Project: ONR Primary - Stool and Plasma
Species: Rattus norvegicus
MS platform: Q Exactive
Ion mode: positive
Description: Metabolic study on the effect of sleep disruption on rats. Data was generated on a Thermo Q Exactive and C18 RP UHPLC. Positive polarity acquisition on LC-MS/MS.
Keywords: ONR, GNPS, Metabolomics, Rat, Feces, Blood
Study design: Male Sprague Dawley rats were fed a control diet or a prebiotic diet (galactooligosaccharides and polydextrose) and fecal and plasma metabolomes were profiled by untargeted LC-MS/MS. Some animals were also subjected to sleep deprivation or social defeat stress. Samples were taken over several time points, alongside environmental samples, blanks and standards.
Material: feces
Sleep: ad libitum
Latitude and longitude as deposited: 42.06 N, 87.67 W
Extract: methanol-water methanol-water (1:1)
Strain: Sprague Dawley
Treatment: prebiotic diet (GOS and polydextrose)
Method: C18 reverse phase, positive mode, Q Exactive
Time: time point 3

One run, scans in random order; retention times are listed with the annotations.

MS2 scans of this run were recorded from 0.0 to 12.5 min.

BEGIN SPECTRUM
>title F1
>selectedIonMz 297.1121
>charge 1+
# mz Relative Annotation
123.0441 0.81 C7H7O2+
145.0648 0.15 C10H9O+
145.1008 0.07 C11H13+
149.0597 0.38 C9H9O2+
157.1010 0.06 C12H13+
161.0596 0.18 C10H9O2+
187.0750 0.37 C12H11O2+
227.1059 0.05
237.0898 0.07
251.1057 0.10
255.0998 0.07
279.1010 0.67 C18H15O3+
279.2096 0.17
297.1112 1.00 C18H17O4+ precursor
END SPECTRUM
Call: Composition C18H17O4+; not identified further. (p = 0.99). Retention time: 2.6 min.

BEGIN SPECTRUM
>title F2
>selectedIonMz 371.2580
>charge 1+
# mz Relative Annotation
81.0705 0.11 C6H9+
95.0860 0.14 C7H11+
145.1007 0.10 C11H13+
147.1165 0.08 C11H15+
157.1009 0.11 C12H13+
159.1169 0.12 C12H15+
197.1326 0.15 C15H17+
206.1169 0.10
211.1474 0.14 C16H19+
311.2007 0.13 C21H27O2+
335.2365 0.10 C24H31O+
353.2468 0.72 C24H33O2+
354.2520 0.09
371.2586 1.00 C24H35O3+ precursor
END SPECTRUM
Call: Ion C24H35O3+, likely [M+H-2H2O]+ of C24H38O5; structure open. (p = 0.77). Retention time: 3.2 min.
Possible structures for C24H38O5 [M+H-2H2O]+ (probability): CC(CCC(=O)O)C1CCC2C3C(=CC(O)C12C)C1(C)CCC(O)CC1CC3O, p=12%; CC(CCC(=O)O)C1CCC2C3C(=O)C(O)C4CC(O)CCC4(C)C3CCC12C, p=10%; CC(CCC(=O)O)C1CCC2C3C(O)C=C4CC(O)CCC4(C)C3C(O)CC12C, p=3%; none of these, p=75%

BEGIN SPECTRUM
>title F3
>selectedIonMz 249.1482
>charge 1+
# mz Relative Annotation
81.0703 0.06 C6H9+
91.0548 0.05 C7H7+
107.0860 0.06 C8H11+
119.0855 0.05 C9H11+
131.0854 0.08 C10H11+
133.1013 0.05 C10H13+
151.0501 0.11
159.0801 0.05 C11H11O+
177.0914 0.28 C11H13O2+
203.1061 0.09 C13H15O2+
203.1424 0.06 C14H19O+
205.0967 0.07
231.1376 0.12 C15H19O2+
249.1477 1.00 C15H21O3+ precursor
END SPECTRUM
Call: Composition C15H21O3+; not identified further. (p = 1.00). Retention time: 3.1 min.
Possible structures for C15H20O3 [M+H]+ (probability): C=C1C(=O)OC2CC3(C)CCC(O)C(C)C3=CC12, p=7%; inuviscolide, C=C1C(=O)OC2CC(=C)C3CCC(C)(O)C3CC12, p=4%; none of these, p=89%

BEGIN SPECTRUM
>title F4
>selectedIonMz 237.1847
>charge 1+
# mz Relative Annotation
67.0549 0.12 C5H7+
81.0704 0.24 C6H9+
83.0860 0.11 C6H11+
95.0859 1.00 C7H11+
107.0857 0.15 C8H11+
109.1014 0.76 C8H13+
121.1013 0.43 C9H13+
123.1170 0.27 C9H15+
135.1166 0.09 C10H15+
137.1323 0.12 C10H17+
163.1118 0.08 C11H15O+
177.1636 0.18 C13H21+
219.1734 0.09
237.1843 0.51 C15H25O2+ precursor
END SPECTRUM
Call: Composition C15H25O2+; not identified further. (p = 1.00). Retention time: 3.2 min.

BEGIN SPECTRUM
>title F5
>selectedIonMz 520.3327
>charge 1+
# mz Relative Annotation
87.0446 0.08 C4H7O2+
89.0602 1.00 C4H9O2+ (*CCOCCO)
90.0635 0.03
107.0706 0.02
131.0704 0.03 C6H11O3+
133.0860 0.64 C6H13O3+ (*CCOCCOCCO)
176.9216 0.02
177.1118 0.14 C8H17O4+ (*CCOCCOCCOCCO)
178.1166 0.02
194.9858 0.02
475.0123 0.02
503.3086 0.04
END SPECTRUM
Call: C22H46O12, seen as [M+NH4]+. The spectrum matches undecaethylene glycol, OCCOCCOCCOCCOCCOCCOCCOCCOCCOCCOCCO (MSI level 2). Retention time: 2.9 min.

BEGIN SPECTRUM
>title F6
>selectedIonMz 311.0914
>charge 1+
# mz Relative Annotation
83.0064 0.05
83.0861 0.05
105.0702 0.06 C8H9+
107.0495 0.09 C7H7O+
137.0599 0.07 C8H9O2+
178.8421 0.05
211.0762 0.07 C14H11O2+
219.0805 0.06 C16H11O+
247.0751 0.81 C17H11O2+
248.0790 0.08
265.0858 0.23 C17H13O3+
293.1721 0.20
311.0911 1.00 C18H15O5+ precursor
END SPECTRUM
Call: Composition C18H15O5+; not identified further. (p = 1.00). Retention time: 3.2 min.

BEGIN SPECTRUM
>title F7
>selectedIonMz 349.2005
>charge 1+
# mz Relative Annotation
81.0704 0.41 C6H9+
93.0702 0.36 C7H9+
95.0860 0.39 C7H11+
105.0703 0.61 C8H9+
131.0851 0.43 C10H11+
133.1011 0.38 C10H13+
145.1011 0.37 C11H13+
147.1169 0.52 C11H15+
249.1633 0.36 C19H21+
295.1679 0.41
313.1794 0.50 C20H25O3+
313.2158 0.37
331.1902 1.00 C20H27O4+
349.2007 0.88 C20H29O5+ precursor
END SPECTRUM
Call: Ion C20H29O5+, likely [M+H]+ of C20H28O5; structure open. (p = 0.83). Retention time: 3.2 min.

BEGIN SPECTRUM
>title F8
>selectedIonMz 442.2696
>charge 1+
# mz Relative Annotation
72.0814 0.46 C4H10N+
107.0496 0.18 C7H7O+
112.1125 0.07 C7H14N+
205.1333 0.16 C12H17N2O+
206.1177 1.00 C12H16NO2+
220.1325 0.14 C13H18NO2+
396.4863 0.08
425.2432 0.12 C25H33N2O4+
442.2711 0.59 C25H36N3O4+ precursor
END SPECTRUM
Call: Ion C25H36N3O4+, likely [M+H]+ of C25H35N3O4; structure open. (p = 0.95). Retention time: 2.8 min.
Possible structures for C25H35N3O4 [M+H]+ (probability): NCCCCN(CCCNC(=O)CCc1ccc(O)cc1)C(=O)CCc1ccc(O)cc1 (in silico), p=17%; O=C(CCc1ccc(O)cc1)NCCCCNCCCNC(=O)CCc1ccc(O)cc1 (in silico), p=3%; none of these, p=80%

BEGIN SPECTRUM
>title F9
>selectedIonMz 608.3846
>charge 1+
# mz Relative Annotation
87.0446 0.08 C4H7O2+
89.0602 1.00 C4H9O2+ (*CCOCCO)
102.8492 0.03
133.0859 0.54 C6H13O3+ (*CCOCCOCCO)
134.0887 0.04
140.0679 0.07
148.1579 0.04
177.1119 0.11 C8H17O4+ (*CCOCCOCCOCCO)
356.3099 0.03
373.1855 0.03
561.4834 0.04
END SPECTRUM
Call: [M+NH4]+ of C26H54O14: HO-PEG13-OH, OCCOCCOCCOCCOCCOCCOCCOCCOCCOCCOCCOCCOCCO. Likely class: Organooxygen compounds. (p = 0.96). Retention time: 3.1 min.
Possible structures for C26H54O14 [M+NH4]+ (probability): HO-PEG13-OH, OCCOCCOCCOCCOCCOCCOCCOCCOCCOCCOCCOCCOCCO, p=96%; none of these, p=4%

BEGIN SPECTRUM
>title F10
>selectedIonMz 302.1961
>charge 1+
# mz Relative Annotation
55.0549 0.06 C4H7+
84.0811 0.09 C5H10N+
100.0761 0.15 C5H10NO+
101.0601 0.17 C5H9O2+
112.0760 0.44 C6H10NO+
140.0705 0.46 C7H10NO2+
149.0965 0.04 C10H13O+
166.1224 0.08 C10H16NO+
184.1333 0.16 C10H18NO2+
202.1444 0.05 C10H20NO3+
238.1802 0.06 C14H24NO2+
248.1643 0.04 C15H22NO2+
266.1744 0.30 C15H24NO3+
302.1960 1.00 C15H28NO5+ precursor
END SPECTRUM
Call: Ion C15H28NO5+, likely [M+H]+ of C15H27NO5; structure open. Likely class: Fatty Acyls. (p = 0.93). Retention time: 2.6 min.

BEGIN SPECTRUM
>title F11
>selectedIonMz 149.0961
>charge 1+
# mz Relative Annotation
55.0186 0.10 C3H3O+
79.0548 0.22 C6H7+
91.0546 0.08 C7H7+
93.0703 0.40 C7H9+
105.0703 0.16 C8H9+
107.0858 0.28 C8H11+
107.9506 0.08
121.0282 0.05
121.1013 0.19 C9H13+
122.0192 0.15
125.9610 0.16
130.9665 0.08
131.0857 0.10 C10H11+
149.0960 1.00 C10H13O+ precursor
END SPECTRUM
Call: Composition C10H13O+; not identified further. (p = 1.00). Retention time: 2.5 min.
Possible structures for C10H14O2 [M+H-H2O]+ (probability): 4-cyclohexa-1,5-dien-1-ylbutanoic acid, O=C(O)CCCC1=CCCC=C1, p=4%; none of these, p=96%

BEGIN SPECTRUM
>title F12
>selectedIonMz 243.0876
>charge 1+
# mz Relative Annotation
164.0833 0.02
172.0867 0.17 C10H10N3+
173.0899 0.01
174.1023 0.01
183.1170 0.01
190.0978 0.01
198.0662 0.02 C11H8N3O+
200.0818 0.03 C11H10N3O+
216.0764 0.15 C11H10N3O2+
216.0973 0.01
218.0919 0.01
225.1294 0.01
225.1637 0.01
243.0873 1.00 C12H11N4O2+ precursor
END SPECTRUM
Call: Putatively lumichrome (C12H10N4O2, [M+H]+): Cc1cc2nc3nc(O)nc(O)c3nc2cc1C. Retention time: 3.2 min.

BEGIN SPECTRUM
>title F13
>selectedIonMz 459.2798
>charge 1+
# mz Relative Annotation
87.0447 0.06 C4H7O2+
89.0602 1.00 C4H9O2+ (*CCOCCO)
103.8804 0.03
133.0860 0.48 C6H13O3+ (*CCOCCOCCO)
177.1124 0.12 C8H17O4+ (*CCOCCOCCOCCO)
256.1555 0.02
283.2728 0.03
END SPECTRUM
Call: [M+H]+ of C20H42O11: decaethylene glycol, OCCOCCOCCOCCOCCOCCOCCOCCOCCOCCO. (p = 0.91). Retention time: 2.8 min.
Possible structures for C20H42O11 [M+H]+ (probability): decaethylene glycol, OCCOCCOCCOCCOCCOCCOCCOCCOCCOCCO, p=91%; none of these, p=9%

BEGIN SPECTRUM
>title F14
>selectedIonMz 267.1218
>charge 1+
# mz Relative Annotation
81.0704 0.04
95.0863 0.04
147.0804 0.06 C10H11O+
149.0956 0.06 C10H13O+
159.1162 0.04 C12H15+
161.0959 0.14 C11H13O+
207.1013 1.00 C12H15O3+
208.1042 0.04
221.1176 0.10 C13H17O3+
227.0582 0.04
245.0695 0.06
249.1121 0.15 C14H17O4+
263.0776 0.05
267.1217 0.23 C14H19O5+ precursor
END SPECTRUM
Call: Ion C14H19O5+, likely [M+H]+ of C14H18O5; structure open. (p = 0.90). Retention time: 3.2 min.
Possible structures for C14H18O5 [M+H]+ (probability): Cc1c(C=CCCC(=O)O)oc(CCC(=O)O)c1C (in silico), p=17%; none of these, p=83%

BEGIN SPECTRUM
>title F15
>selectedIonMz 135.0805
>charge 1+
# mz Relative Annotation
55.0186 0.14 C3H3O+
55.9351 0.13
78.0006 0.06
79.0547 0.48 C6H7+
91.0547 0.17 C7H7+
93.0703 0.30 C7H9+
105.0704 0.14 C8H9+
106.0656 0.09
107.0496 0.21 C7H7O+
107.0856 0.17 C8H11+
131.8506 0.07
135.0805 1.00 C9H11O+ precursor
END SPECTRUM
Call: Composition C9H11O+; not identified further. (p = 1.00). Retention time: 2.5 min.
Possible structures for C9H12O2 [M+H-H2O]+ (probability): 3a-hydroxy-5,6,7,7a-tetrahydro-4H-inden-1-one, O=C1C=CC2(O)CCCCC12, p=5%; 7-hydroxy-3a,4,5,6,7,7a-hexahydroinden-1-one, O=C1C=CC2CCCC(O)C12, p=3%; 3-(cyclohexen-1-yl)prop-2-enoic acid, O=C(O)C=CC1=CCCCC1, p=3%; none of these, p=89%

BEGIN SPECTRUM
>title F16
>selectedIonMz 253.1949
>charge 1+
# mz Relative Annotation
81.0703 0.05 C6H9+
95.0858 0.07 C7H11+
107.0859 0.04 C8H11+
135.0807 0.05
143.0856 0.06 C11H11+
145.1009 0.08 C11H13+
147.1167 0.05 C11H15+
155.0851 0.07 C12H11+
157.1014 0.09 C12H13+
159.1169 0.04 C12H15+
171.1161 0.06 C13H15+
197.1324 0.17 C15H17+
211.1482 0.10 C16H19+
253.1950 1.00 C19H25+ precursor
END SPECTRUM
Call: Composition C19H25+; not identified further. (p = 1.00). Retention time: 3.1 min.

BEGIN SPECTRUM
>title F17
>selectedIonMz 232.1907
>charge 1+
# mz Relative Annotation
55.0550 0.07 C4H7+
84.0813 0.17 C5H10N+
100.0760 0.08 C5H10NO+
101.0602 0.18 C5H9O2+
107.0859 0.07 C8H11+
112.0760 0.39 C6H10NO+
114.1280 0.16 C7H16N+
130.0863 0.10 C6H12NO2+
131.0858 0.05
145.1011 0.05
187.1482 0.13
196.1700 0.17 C12H22NO+
214.1801 0.45 C12H24NO2+
232.1905 1.00 C12H26NO3+ precursor
END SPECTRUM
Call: Ion C12H26NO3+, likely [M+H]+ of C12H25NO3; structure open. (p = 0.97). Retention time: 2.7 min.

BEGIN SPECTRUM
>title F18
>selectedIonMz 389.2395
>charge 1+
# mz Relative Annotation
60.0452 0.05 C2H6NO+
86.0969 1.00 C5H12N+
87.0557 0.08 C3H7N2O+
87.1004 0.02
128.1073 0.02
164.0704 0.02
173.1284 0.87 C8H17N2O2+
174.1317 0.04
182.0807 0.03
189.1232 0.45 C8H17N2O3+
201.1231 0.36 C9H17N2O3+
208.0597 0.06
314.2073 0.02
END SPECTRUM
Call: Ion C17H33N4O6+, likely [M+H]+ of C17H32N4O6; structure open. (p = 0.98). Retention time: 2.5 min.
Possible structures for C17H32N4O6 [M+H]+ (probability): CC(C)CC(NC(=O)C(N)CO)C(=O)NC(CC(C)C)C(=O)NCC(=O)O (in silico), p=12%; CCC(C)C(NC(=O)C(N)CO)C(=O)NC(CC(C)C)C(=O)NCC(=O)O (in silico), p=3%; none of these, p=85%

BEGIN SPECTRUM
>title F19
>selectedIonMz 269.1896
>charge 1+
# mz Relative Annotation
81.0701 0.08 C6H9+
93.0703 0.09 C7H9+
131.0853 0.10 C10H11+
143.0852 0.09 C11H11+
145.1012 0.12 C11H13+
157.1009 0.10 C12H13+
159.1171 0.10 C12H15+
169.1008 0.08 C13H13+
179.0696 0.16
181.1006 0.09 C14H13+
195.1165 0.10 C15H15+
225.0751 0.19
251.1790 0.30 C19H23+
269.1903 1.00 C19H25O+ precursor
END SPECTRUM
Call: Composition C19H25O+; not identified further. (p = 1.00). Retention time: 2.8 min.
Possible structures (probability): CC12CCC3C(C(O)CC4CC(O)CCC43C)C1C=CC2=O as [M+H-2H2O]+, p=7%; CC12CCC3C(CC=C4CC(O)CCC43C)C1C=CC2=O as [M+H-H2O]+, p=5%; CC12CC(O)C3C(CCC4CC(O)CCC43C)C1C=CC2=O as [M+H-2H2O]+, p=4%; none of these, p=84%

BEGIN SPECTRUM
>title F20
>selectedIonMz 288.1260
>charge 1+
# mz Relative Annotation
86.0063 0.05 C3H4NS+
87.0266 0.04 C4H7S+
95.0860 0.08 C7H11+
114.0375 0.06 C5H8NS+
132.0115 0.04 C4H6NO2S+
162.0548 0.05
164.0705 0.09 C9H10NO2+
182.0996 0.04 C10H16NS+
201.0942 0.14 C10H17O2S+
228.1052 0.05 C11H18NO2S+
242.1207 1.00 C12H20NO2S+
243.1237 0.07
269.1893 0.04
288.1259 0.32 C13H22NO4S+ precursor
END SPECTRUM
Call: Ion C13H22NO4S+, likely [M+H]+ of C13H21NO4S; structure open. (p = 0.71). Retention time: 3.1 min.

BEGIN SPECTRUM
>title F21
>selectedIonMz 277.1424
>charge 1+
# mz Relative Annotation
107.0859 0.24 C8H11+
113.0599 0.07 C6H9O2+
135.0803 0.23 C9H11O+
137.0959 0.05 C9H13O+
141.0546 0.05 C7H9O3+
163.0751 1.00 C10H11O2+
164.0782 0.07
181.0859 0.27 C10H13O3+
185.1318 0.04
199.1116 0.05 C14H15O+
213.1270 0.06 C15H17O+
241.1223 0.09 C16H17O2+
259.1320 0.05
277.1432 0.11 C16H21O4+ precursor
END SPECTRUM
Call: Composition C16H21O4+; not identified further. (p = 1.00). Retention time: 3.1 min.
Possible structures for C16H20O4 [M+H]+ (probability): CC1=C(C)C(=O)C(CCC2(C)CCC(=O)O2)=C(C)C1=O, p=15%; CC(=CCC1=C(C)C(=O)C(C)=C(C)C1=O)CCC(=O)O, p=9%; none of these, p=76%

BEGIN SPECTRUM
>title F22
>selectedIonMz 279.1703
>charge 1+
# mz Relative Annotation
69.0707 0.06 C5H9+
72.0815 0.25 C4H10N+
86.0969 0.52 C5H12N+
114.0916 1.00 C6H12NO+
120.0811 0.06 C8H10N+
121.0647 0.17 C8H9O+
124.0873 0.07
131.1180 0.91 C6H15N2O+
149.0234 0.06 C8H5O3+
149.0596 0.11 C9H9O2+
204.0439 0.08
220.1332 0.23 C13H18NO2+
237.1596 0.09 C13H21N2O2+
279.1691 0.33 C15H23N2O3+ precursor
END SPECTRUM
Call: Ion C15H23N2O3+, likely [M+H]+ of C15H22N2O3; structure open. (p = 0.98). Retention time: 2.5 min.
Possible structures for C15H22N2O3 [M+H]+ (probability): CC(=O)NCCCCNC(=O)CCc1ccccc1O (in silico), p=13%; CC(=O)NCCCCNC(=O)CCc1ccc(O)cc1 (in silico), p=3%; none of these, p=84%

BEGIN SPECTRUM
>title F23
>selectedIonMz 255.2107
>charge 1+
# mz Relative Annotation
81.0703 0.09 C6H9+
83.0861 0.07 C6H11+
93.0701 0.07 C7H9+
105.0700 0.06 C8H9+
121.1014 0.06 C9H13+
133.1012 0.08 C10H13+
135.1168 0.10 C10H15+
145.1010 0.11 C11H13+
147.1166 0.11 C11H15+
159.1171 0.19 C12H15+
173.1324 0.24 C13H17+
187.1484 0.07 C14H19+
199.1482 0.05 C15H19+
255.2104 1.00 C19H27+ precursor
END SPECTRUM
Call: Composition C19H27+; not identified further. (p = 1.00). Retention time: 2.9 min.

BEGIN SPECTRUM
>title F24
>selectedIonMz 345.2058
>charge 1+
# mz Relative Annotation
85.0654 0.31 C5H9O+
181.1012 0.15 C14H13+
183.1169 0.22 C14H15+
197.1327 0.17 C15H17+
223.1485 0.22 C17H19+
225.1637 0.24 C17H21+
249.1641 0.18 C19H21+
267.1740 0.51 C19H23O+
281.1894 0.15 C20H25O+
285.1852 0.24 C19H25O2+
301.1804 0.14 C19H25O3+
309.1832 0.30
327.1958 0.59 C21H27O3+
345.2065 1.00 C21H29O4+ precursor
END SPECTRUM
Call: Composition C21H29O4+; not identified further. (p = 1.00). Retention time: 3.2 min.

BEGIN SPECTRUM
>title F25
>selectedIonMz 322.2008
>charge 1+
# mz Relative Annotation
55.0551 0.06 C4H7+
83.0494 0.03 C5H7O+
101.0600 0.07 C5H9O2+
126.0915 0.06 C7H12NO+
150.0911 0.03 C9H12NO+
163.0749 0.04 C10H11O2+
165.9060 0.04
180.1015 0.16 C10H14NO2+
198.1126 0.13 C10H16NO3+
204.1385 0.26 C13H18NO+
222.1486 0.12 C13H20NO2+
267.0443 0.04
275.1381 0.04
322.2010 1.00 C18H28NO4+ precursor
END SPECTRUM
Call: Composition C18H28NO4+; not identified further. (p = 0.97). Retention time: 3.0 min.

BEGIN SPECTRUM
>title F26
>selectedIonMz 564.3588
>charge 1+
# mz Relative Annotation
87.0445 0.11 C4H7O2+
89.0602 1.00 C4H9O2+ (*CCOCCO)
133.0858 0.61 C6H13O3+ (*CCOCCOCCO)
177.1115 0.15 C8H17O4+ (*CCOCCOCCOCCO)
455.0269 0.03
478.9178 0.03
END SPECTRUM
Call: [M+NH4]+ of C24H50O13: dodecaethylene glycol, OCCOCCOCCOCCOCCOCCOCCOCCOCCOCCOCCOCCO. (p = 0.97). Retention time: 3.0 min.
Possible structures for C24H50O13 [M+NH4]+ (probability): dodecaethylene glycol, OCCOCCOCCOCCOCCOCCOCCOCCOCCOCCOCCOCCO, p=97%; none of these, p=3%

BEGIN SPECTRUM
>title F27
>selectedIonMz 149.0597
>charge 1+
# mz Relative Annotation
79.0547 0.03 C6H7+
93.0702 0.07 C7H9+
103.0545 0.04 C8H7+
105.0702 0.03 C8H9+
107.0494 0.05 C7H7O+
107.0858 0.03
107.9507 0.03
121.0284 0.03 C7H5O2+
121.0650 0.23 C8H9O+
121.1015 0.03
122.0195 0.06
125.9611 0.04
130.9661 0.05
149.0596 1.00 C9H9O2+ precursor
END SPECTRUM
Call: Composition C9H9O2+; not identified further. Possibly formed in the source. (p = 1.00). Retention time: 2.6 min.

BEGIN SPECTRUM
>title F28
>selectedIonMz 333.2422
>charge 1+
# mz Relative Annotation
81.0704 0.13 C6H9+
95.0860 0.09 C7H11+
105.0701 0.11 C8H9+
117.0705 0.07 C9H9+
131.0861 0.08 C10H11+
133.1019 0.08 C10H13+
135.1167 0.09 C10H15+
150.9511 0.08
159.1168 0.18 C12H15+
197.1332 0.09
241.0711 0.11
297.2209 0.11 C21H29O+
315.2323 0.19 C21H31O2+
333.2412 1.00 C21H33O3+ precursor
END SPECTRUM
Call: Composition C21H33O3+; not identified further. (p = 1.00). Retention time: 2.5 min.

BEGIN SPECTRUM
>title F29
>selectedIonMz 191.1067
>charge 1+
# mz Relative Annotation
91.0545 0.14 C7H7+
105.0702 0.10 C8H9+
107.0493 0.07 C7H7O+
117.0700 0.12 C9H9+
121.1017 0.06 C9H13+
131.0856 1.00 C10H11+
145.1010 0.63 C11H13+
149.0587 0.06
149.0962 0.17 C10H13O+
155.0850 0.06 C12H11+
163.1115 0.19 C11H15O+
167.9772 0.09
173.0957 0.22 C12H13O+
191.1064 0.97 C12H15O2+ precursor
END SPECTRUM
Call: Composition C12H15O2+; not identified further. (p = 1.00). Retention time: 2.9 min.

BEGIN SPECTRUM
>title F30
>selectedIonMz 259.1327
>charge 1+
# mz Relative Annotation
185.0959 0.02
186.1039 1.00 C13H14O+•
187.1074 0.07
199.1116 0.19 C14H15O+
213.1274 0.03
244.1092 0.11 C15H16O3+•
259.1327 0.41 C16H19O3+ precursor
END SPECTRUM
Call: Composition C16H19O3+; not identified further. (p = 0.99). Retention time: 3.0 min.

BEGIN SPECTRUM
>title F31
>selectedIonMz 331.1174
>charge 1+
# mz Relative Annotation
81.0706 0.10 C6H9+
105.0703 0.09 C8H9+
119.0855 0.07 C9H11+
123.0443 0.15 C7H7O2+
145.1008 0.07 C11H13+
147.1167 0.12 C11H15+
149.0597 1.00 C9H9O2+
161.0592 0.08 C10H9O2+
165.0547 0.11 C9H9O3+
295.0966 0.14 C18H15O4+
295.2056 0.07
313.1066 0.17 C18H17O5+
313.2153 0.11
331.1187 0.10 C18H19O6+ precursor
END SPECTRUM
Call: Ion C18H19O6+, likely [M+H]+ of C18H18O6; structure open. (p = 0.91). Retention time: 3.0 min.

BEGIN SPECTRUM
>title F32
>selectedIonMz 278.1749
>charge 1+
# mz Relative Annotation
74.0242 0.36 C2H4NO2+
91.0545 0.08 C7H7+
104.0533 0.04
120.0812 0.04
128.0705 0.04 C6H10NO2+
149.0960 1.00 C10H13O+
163.0763 0.04 C10H11O2+
189.1273 0.14 C13H17O+
199.1086 0.04
205.1590 0.07 C14H21O+
215.0638 0.06
261.0693 0.06
261.1496 0.05 C16H21O3+
278.1745 0.20 C16H24NO3+ precursor
END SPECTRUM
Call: Composition C16H24NO3+; not identified further. (p = 0.99). Retention time: 3.0 min.

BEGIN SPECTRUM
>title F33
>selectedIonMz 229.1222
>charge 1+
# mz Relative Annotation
91.0546 0.09 C7H7+
93.0702 0.06 C7H9+
105.0702 0.09 C8H9+
107.0495 0.09 C7H7O+
107.0857 0.10 C8H11+
129.0700 0.13 C10H9+
135.0441 1.00 C8H7O2+
143.0855 0.27 C11H11+
149.0596 0.41 C9H9O2+
157.1006 0.08 C12H13+
173.0598 0.15 C11H9O2+
185.1323 0.05 C14H17+
187.0753 0.15 C12H11O2+
229.1222 0.93 C15H17O2+ precursor
END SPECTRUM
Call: Composition C15H17O2+; not identified further. (p = 0.99). Retention time: 3.0 min.
